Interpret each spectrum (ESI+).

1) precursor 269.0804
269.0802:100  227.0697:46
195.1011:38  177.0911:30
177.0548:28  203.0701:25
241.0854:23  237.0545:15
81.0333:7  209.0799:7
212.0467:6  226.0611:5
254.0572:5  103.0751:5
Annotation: Ion formula C16H13O4+; adduct and structure open. Estimated probability 0.99. Eluted at 3.4 min.
Peak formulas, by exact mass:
  81.0333 C5H5O+
  177.0548 C10H9O3+ (loss of C6H4O)
  203.0701 C12H11O3+ (loss of C4H2O)
  212.0467 C13H8O3+•
  227.0697 C14H11O3+ (loss of C2H2O)
  237.0545 C15H9O3+ (loss of CH4O)
  241.0854 C15H13O3+ (loss of CO)
  254.0572 C15H10O4+•
  269.0802 C16H13O4+ precursor

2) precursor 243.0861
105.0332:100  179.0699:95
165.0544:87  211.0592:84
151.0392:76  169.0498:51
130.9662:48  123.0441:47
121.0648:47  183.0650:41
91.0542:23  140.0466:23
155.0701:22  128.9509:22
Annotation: Ion C11H15O6+, likely [M+H]+ of C11H14O6; structure open. Estimated probability 0.86. Eluted at 3.5 min.
Peak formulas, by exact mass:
  91.0542 C7H7+
  105.0332 C7H5O+
  121.0648 C8H9O+
  123.0441 C7H7O2+
  140.0466 C7H8O3+•
  151.0392 C8H7O3+ (loss of C3H8O3)
  155.0701 C8H11O3+ (loss of C3H4O3)
  165.0544 C9H9O3+ (loss of C2H6O3)
  169.0498 C8H9O4+ (loss of C3H6O2)
  179.0699 C10H11O3+ (loss of CH2O2 + H2O)
  183.0650 C9H11O4+ (loss of C2H4O2)
  211.0592 C10H11O5+ (loss of CH4O)

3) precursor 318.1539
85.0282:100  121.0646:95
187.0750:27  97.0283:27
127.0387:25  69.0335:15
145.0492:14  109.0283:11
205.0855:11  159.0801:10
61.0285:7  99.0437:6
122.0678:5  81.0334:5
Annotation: C14H20O7, seen as [M+NH4]+. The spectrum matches Salidroside, OCC1OC(OCCc2ccc(O)cc2)C(O)C(O)C1O (MSI level 2). The spectrum does not separate it from 2-[4-(2-hydroxyethyl)phenoxy]-6-(hydroxymethyl)oxane-3,4,5-triol (OCCc1ccc(OC2OC(CO)C(O)C(O)C2O)cc1). (Organic oxygen compounds / Organooxygen compounds). Eluted at 3.5 min.
Peak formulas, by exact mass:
  61.0285 C2H5O2+
  69.0335 C4H5O+
  81.0334 C5H5O+
  85.0282 C4H5O2+
  97.0283 C5H5O2+
  99.0437 C5H7O2+
  109.0283 C6H5O2+
  121.0646 C8H9O+
  127.0387 C6H7O3+
  145.0492 C6H9O4+
  159.0801 C11H11O+
  187.0750 C12H11O2+
  205.0855 C12H13O3+

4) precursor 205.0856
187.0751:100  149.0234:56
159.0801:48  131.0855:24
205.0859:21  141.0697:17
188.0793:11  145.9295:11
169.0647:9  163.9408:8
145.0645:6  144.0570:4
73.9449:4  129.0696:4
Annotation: Ion formula C12H13O3+; adduct and structure open. Possibly formed in the source. Estimated probability 1.00. Eluted at 3.5 min.
Peak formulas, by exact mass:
  131.0855 C10H11+ (loss of C2H2O3)
  141.0697 C11H9+ (loss of CH2O2 + H2O)
  145.0645 C10H9O+ (loss of C2H4O2)
  149.0234 C8H5O3+ (loss of C4H8)
  159.0801 C11H11O+ (loss of CH2O2)
  169.0647 C12H9O+ (loss of 2 H2O)
  187.0751 C12H11O2+ (loss of H2O)
  205.0859 C12H13O3+ precursor

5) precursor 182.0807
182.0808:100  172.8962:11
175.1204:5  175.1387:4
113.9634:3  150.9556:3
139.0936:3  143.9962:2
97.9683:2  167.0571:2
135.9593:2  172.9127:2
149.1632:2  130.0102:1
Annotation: Unknown. Eluted at 3.6 min.

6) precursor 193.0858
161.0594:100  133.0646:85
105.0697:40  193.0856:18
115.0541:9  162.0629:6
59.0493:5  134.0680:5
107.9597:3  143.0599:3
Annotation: Ion formula C11H13O3+; adduct and structure open. Class: Phenols. Estimated probability 1.00. Eluted at 3.6 min.
Peak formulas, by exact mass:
  59.0493 C3H7O+
  105.0697 C8H9+ (loss of C3H4O3)
  115.0541 C9H7+ (loss of C2H6O3)
  133.0646 C9H9O+ (loss of C2H4O2)
  161.0594 C10H9O2+ (loss of CH4O)
  193.0856 C11H13O3+ precursor

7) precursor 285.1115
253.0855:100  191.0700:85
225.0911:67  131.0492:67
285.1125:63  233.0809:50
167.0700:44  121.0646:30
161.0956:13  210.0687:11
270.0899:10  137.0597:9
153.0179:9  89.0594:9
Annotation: Ion formula C17H17O4+; adduct and structure open. Estimated probability 1.00. Eluted at 3.6 min.
Peak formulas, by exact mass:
  121.0646 C8H9O+
  131.0492 C9H7O+
  137.0597 C8H9O2+
  153.0179 C7H5O4+
  161.0956 C11H13O+
  167.0700 C9H11O3+
  191.0700 C11H11O3+ (loss of C6H6O)
  225.0911 C15H13O2+ (loss of C2H4O2)
  233.0809 C13H13O4+ (loss of C4H4)
  253.0855 C16H13O3+ (loss of CH4O)
  285.1125 C17H17O4+ precursor

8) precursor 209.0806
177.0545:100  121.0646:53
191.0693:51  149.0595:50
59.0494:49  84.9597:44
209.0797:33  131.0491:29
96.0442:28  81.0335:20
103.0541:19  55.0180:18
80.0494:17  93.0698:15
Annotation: Ion formula C11H13O4+; adduct and structure open. Class: Phenols. Estimated probability 1.00. Eluted at 3.6 min.
Peak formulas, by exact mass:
  55.0180 C3H3O+
  59.0494 C3H7O+
  81.0335 C5H5O+
  93.0698 C7H9+
  103.0541 C8H7+
  121.0646 C8H9O+ (loss of C3H4O3)
  131.0491 C9H7O+ (loss of C2H6O3)
  149.0595 C9H9O2+ (loss of C2H4O2)
  177.0545 C10H9O3+ (loss of CH4O)
  191.0693 C11H11O3+ (loss of H2O)
  209.0797 C11H13O4+ precursor

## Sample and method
Organisms in the study include: Bacteria, Fungi
Acquired on: Q Exactive Plus
Method: reverse phase LC-MS/MS, Q Exactive Plus
Material: wood shavings extract
Dataset: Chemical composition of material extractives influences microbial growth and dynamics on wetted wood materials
